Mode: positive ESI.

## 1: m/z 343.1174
165.0699 [91] [C13H9+] 182.0727 [254] [C13H10O+•] 197.0963 [138] [C14H13O+] 210.0675 [318] [C14H10O2+•] 225.0909 [600] [C15H13O2+] 238.0623 [241] [C15H10O3+•] 240.0779 [111] [C15H12O3+•] 252.0780 [78]
253.0859 [499] [C16H13O3+ (C3H6O3 lost)] 266.0571 [88] 268.0734 [92] 281.0807 [999] [C17H13O4+ (C2H6O2 lost)] 282.0851 [77] 283.0963 [82] [C17H15O4+ (C2H4O2 lost)] 311.0912 [601] [C18H15O5+ (CH4O lost)] 312.0977 [127]
313.1066 [200] 343.1175 [466] [C19H19O6+ precursor]
Interpretation: Composition C19H19O6+; not identified further. (p = 0.99). Collision energy 27.5.

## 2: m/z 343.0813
199.0391 [40] [C12H7O3+] 213.0545 [27] [C13H9O3+] 227.0341 [39] [C13H7O4+] 241.0492 [46] [C14H9O4+] 256.0370 [34] [C14H8O5+•] 267.0294 [31] 269.0449 [49] [C15H9O5+ (C3H6O2 lost)] 271.0599 [28] [C15H11O5+ (C3H4O2 lost)]
284.0315 [35] [C15H8O6+•] 285.0396 [66] [C15H9O6+ (C3H6O lost)] 297.0394 [249] [C16H9O6+ (C2H6O lost)] 298.0457 [30] 299.0550 [152] [C16H11O6+ (C2H4O lost)] 300.0626 [122] [C16H12O6+•] 313.0346 [79] [C16H9O7+ (C2H6 lost)] 327.0501 [71] [C17H11O7+ (CH4 lost)]
328.0574 [56] [C17H12O7+•] 343.0811 [999] [C18H15O7+ precursor]
Interpretation: Composition C18H15O7+; not identified further. (p = 0.92). Collision energy 27.5.

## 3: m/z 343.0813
212.0467 [172] [C13H8O3+•] 213.0547 [302] [C13H9O3+] 240.0418 [332] [C14H8O4+•] 241.0495 [248] [C14H9O4+] 253.0496 [204] [C15H9O4+ (C3H6O3 lost)] 267.0652 [178] [C16H11O4+ (C2H4O3 lost)] 268.0367 [586] [C15H8O5+•] 268.0723 [189]
269.0443 [547] [C15H9O5+ (C3H6O2 lost)] 283.0601 [574] [C16H11O5+ (C2H4O2 lost)] 284.0672 [290] 285.0753 [260] [C16H13O5+ (C2H2O2 lost)] 296.0316 [438] 299.0904 [277] 311.0548 [569] [C17H11O6+ (CH4O lost)] 311.0910 [157]
312.0627 [705] [C17H12O6+•] 343.0807 [999] [C18H15O7+ precursor]
Interpretation: Composition C18H15O7+; not identified further. (p = 1.00). Collision energy 27.5.

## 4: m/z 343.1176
182.0728 [210] [C13H10O+•] 197.0963 [122] [C14H13O+] 210.0676 [284] [C14H10O2+•] 225.0909 [520] [C15H13O2+] 238.0625 [228] [C15H10O3+•] 240.0782 [100] [C15H12O3+•] 253.0858 [457] [C16H13O3+ (C3H6O3 lost)] 268.0729 [103] [C16H12O4+•]
269.0801 [96] 281.0807 [999] [C17H13O4+ (C2H6O2 lost)] 282.0853 [92] 283.0966 [95] [C17H15O4+ (C2H4O2 lost)] 297.0758 [268] [C17H13O5+ (C2H6O lost)] 311.0913 [663] [C18H15O5+ (CH4O lost)] 312.0985 [475] 313.1066 [228] [C18H17O5+ (CH2O lost)]
328.0932 [106] 343.1173 [689] [C19H19O6+ precursor]
Interpretation: Composition C19H19O6+; not identified further. (p = 0.99). Collision energy 27.5.

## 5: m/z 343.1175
165.0701 [85] [C13H9+] 182.0727 [229] [C13H10O+•] 197.0958 [120] [C14H13O+] 210.0676 [274] [C14H10O2+•] 225.0909 [497] [C15H13O2+] 238.0625 [214] [C15H10O3+•] 240.0779 [104] [C15H12O3+•] 252.0779 [85]
253.0860 [440] [C16H13O3+ (C3H6O3 lost)] 268.0726 [88] 281.0807 [999] [C17H13O4+ (C2H6O2 lost)] 282.0847 [86] 311.0913 [438] [C18H15O5+ (CH4O lost)] 312.0983 [143] 313.0702 [102] 313.1067 [231] [C18H17O5+ (CH2O lost)]
328.0932 [186] 343.1166 [557] [C19H19O6+ precursor]
Interpretation: Composition C19H19O6+; not identified further. (p = 0.99). Collision energy 27.5.

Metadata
Study organism: Schisandra chinensis
Acquired on: Q Exactive
Data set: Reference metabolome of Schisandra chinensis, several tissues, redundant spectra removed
